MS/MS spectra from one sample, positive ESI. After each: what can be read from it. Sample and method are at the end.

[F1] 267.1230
strong (>30%): 267.1227 [C14H19O5+ (precursor)] 107.0493 [C7H7O+]
medium (5-30%): 159.0807 101.0598 [C5H9O2+] 83.0492 [C5H7O+] 71.0494 [C4H7O+]
weak (<5%): 257.2126 161.0811 154.1429 149.0596 [C9H9O2+] 121.0650 [C8H9O+] 120.9945 55.0545 [C4H7+]
Assignment: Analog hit: Phomopsolid B | CC=C(C)C(=O)OC1C=CC(=O)OC1C=CC(O)C(C)O | [M+H-H2O]+ | delta -12.0000 | -C. 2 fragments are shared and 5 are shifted. Ion formula C14H19O5+. The formula is firmer than the structure. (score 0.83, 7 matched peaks).

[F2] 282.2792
strong (>30%): 282.2791 [C18H36NO+ (precursor)]
medium (5-30%): 252.2684 [C17H34N+ (loss of CH2O)]
weak (<5%): 265.2529 [C18H33O+ (loss of NH3)] 264.2670 247.2419 [C18H31+ (loss of H2O + NH3)] 118.8477 95.0857 [C7H11+] 83.0854 [C6H11+] 81.0696 [C6H9+] 69.0699 [C5H9+] 67.0545 [C5H7+] 55.0545 [C4H7+]
Assignment: Composition C18H36NO+; not identified further. Confidence 0.99.

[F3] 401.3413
strong (>30%): 401.3412 [C27H45O2+ (precursor)]
medium (5-30%): 383.3310 [C27H43O+ (loss of H2O)]
weak (<5%): 365.3185 253.7548 175.1115 [C12H15O+] 173.1319 [C13H17+] 109.1006 [C8H13+] 95.0853 [C7H11+] 81.0701 [C6H9+]
Assignment: Ion C27H45O2+, likely [M+H]+ of C27H44O2; structure open. Class: Steroids and steroid derivatives. Confidence 0.94.
Chance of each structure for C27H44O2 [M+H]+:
7-Oxocholesterol, CC(C)CCCC(C)C1CCC2C3C(=O)C=C4CC(O)CCC4(C)C3CCC12C 27%
5.alpha.Cholest-7-ene-3.beta.ol-6-one, CC(C)CCCC(C)C1CCC2C3=CC(=O)C4CC(O)CCC4(C)C3CCC21C 10%
alfacalcidol, C=C1C(=CC=C2CCCC3(C)C2CCC3C(C)CCCC(C)C)CC(O)CC1O 7%
7-Dehydrocholesterol 5,6-oxide, CC(C)CCCC(C)C1CCC2C3=CC4OC45CC(O)CCC5(C)C3CCC21C 6%
CC(C)CCCC(C)C1CCC2C3C(C=O)=C4CC(O)CCC4(C)C3CCC12C 4%
other 46%

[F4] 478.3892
strong (>30%): 88.1122 [C5H14N+]
weak (<5%): 421.3622 243.8142 99.9194
Assignment: Composition C29H52NO4+; not identified further. Class: Steroids and steroid derivatives. Confidence 0.94.

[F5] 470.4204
strong (>30%): 270.2426 [C16H32NO2+]
medium (5-30%): 288.2526 [C16H34NO3+]
weak (<5%): 270.2710 125.9120 106.0863 88.0761 65.0958
Assignment: Composition C28H56NO4+; not identified further. Class: Fatty Acyls. Confidence 1.00.

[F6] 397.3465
strong (>30%): 397.3471 [C28H45O+ (precursor)] 379.3359 [C28H43+ (loss of H2O)] 245.1896 [C17H25O+] 227.1799 [C17H23+]
medium (5-30%): 271.2420 [C20H31+] 269.2245 255.2070 241.1946 [C18H25+] 233.1898 [C16H25O+] 229.1953 [C17H25+] 215.1794 [C16H23+] 201.1637 [C15H21+] 173.1327 [C13H17+] 147.1167 [C11H15+] 123.1168 [C9H15+] 109.1015 [C8H13+] 81.0700 [C6H9+]
weak (<5%): 86.9901
Assignment: Composition C28H45O+; not identified further. Class: Steroids and steroid derivatives. Confidence 1.00.

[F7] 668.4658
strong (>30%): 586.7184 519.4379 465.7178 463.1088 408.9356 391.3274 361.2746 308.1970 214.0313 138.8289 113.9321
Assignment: Unknown.

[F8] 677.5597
strong (>30%): 184.0735 [C5H15NO4P+]
weak (<5%): 124.9997 59.0495
Assignment: [M+H]+ of SM 32:0;O2, C37H77N2O6P. Confidence 0.92.

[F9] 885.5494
strong (>30%): 625.5192 339.2899 [C21H39O3+]
medium (5-30%): 600.0846 431.0761 265.2538 [C18H33O+] 115.8437 109.1013 [C8H13+]
Assignment: Ion C47H82O13P+, likely [M+H]+ of C47H81O13P; structure open. Class: Glycerophospholipids. Confidence 0.96.

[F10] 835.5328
strong (>30%): 575.5042 [C37H67O4+]
medium (5-30%): 339.2907 [C21H39O3+]
weak (<5%): 595.2448 134.9819 123.1166 [C9H15+] 103.0036 99.9262 87.0749 81.0702 [C6H9+]
Assignment: Ion C43H80O13P+, likely [M+H]+ of C43H79O13P; structure open. Class: Glycerophospholipids. Confidence 0.96.

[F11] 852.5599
strong (>30%): 575.5037 [C37H67O4+]
medium (5-30%): 537.7910 339.2890 [C21H39O3+] 184.0725
weak (<5%): 190.8921 131.8400
Assignment: PI 34:2, C43H79O13P, [M+NH4]+; phosphatidylinositol by its class-specific fragments.

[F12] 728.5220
strong (>30%): 184.0734 [C5H15NO4P+]
weak (<5%): 728.5208 [C40H75NO8P+ (precursor)] 86.0963
Assignment: [M+H]+ of PC 32:3, C40H74NO8P. Confidence 0.97.

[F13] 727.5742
strong (>30%): 184.0733 [C5H15NO4P+]
weak (<5%): 668.4267 575.7948 544.4398 523.6712 165.1912 104.1420 62.9222 54.0548
Assignment: Level 3: SM 36:3;O2 | C41H79N2O6P | [M+H]+. Only the total of carbons and double bonds is known.

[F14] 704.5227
strong (>30%): 184.0734 [C5H15NO4P+]
weak (<5%): 704.5229 [C38H75NO8P+ (precursor)] 86.0965
Assignment: Ion C38H75NO8P+, likely [M+H]+ of C38H74NO8P; structure open. Class: Glycerophospholipids. Confidence 1.00.

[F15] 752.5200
strong (>30%): 569.4537 184.0732 146.9820 [C2H5NaO4P+]
medium (5-30%): 752.5162 [C40H76NNaO8P+ (precursor)] 693.4466 [C37H67NaO8P+ (loss of C3H9N)] 283.8377 259.7829 86.0965 [C5H12N+] 80.8782 71.0915 68.0104 [CH3NNaO+] 60.0206
Assignment: Composition C40H76NNaO8P+; not identified further. Class: Glycerophospholipids. Confidence 0.98.

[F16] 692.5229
strong (>30%): 184.0733 [C5H15NO4P+]
weak (<5%): 398.8331 393.4199 219.0783 206.9032 136.0150 91.8582
Assignment: Fragments are those of a phosphatidylcholine. Mass fits PC 29:0, C37H74NO8P, as [M+H]+. Sum composition; the individual chains are not resolved.

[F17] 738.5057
strong (>30%): 597.4889 [C39H65O4+] 311.2580 [C19H35O3+]
medium (5-30%): 685.7180 312.1331 250.7961 202.9237 184.0727 [C5H15NO4P+] 125.1061 59.0495 [C3H7O+]
Assignment: Composition C41H73NO8P+; not identified further. Class: Glycerophospholipids. Confidence 0.99.

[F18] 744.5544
strong (>30%): 184.0733 [C5H15NO4P+]
weak (<5%): 728.8632 629.1453 548.7529 356.9480 125.0003 87.9466 86.0963
Assignment: Composition C41H79NO8P+; not identified further. Class: Glycerophospholipids. Confidence 1.00.

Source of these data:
Organism: Homo sapiens
Mass spectrometer: Thermo Q Exactive Orbitrap
Study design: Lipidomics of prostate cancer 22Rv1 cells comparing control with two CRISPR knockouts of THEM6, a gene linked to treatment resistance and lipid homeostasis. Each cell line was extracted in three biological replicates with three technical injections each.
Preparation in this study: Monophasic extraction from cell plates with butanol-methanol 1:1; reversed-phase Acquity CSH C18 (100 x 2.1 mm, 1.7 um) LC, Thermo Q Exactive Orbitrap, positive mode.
This injection: strain: 22Rv1; extract: butanol-methanol 1:1; material: prostate cancer cells; genotype: THEM6 knockout 2 (CRISPR)
Data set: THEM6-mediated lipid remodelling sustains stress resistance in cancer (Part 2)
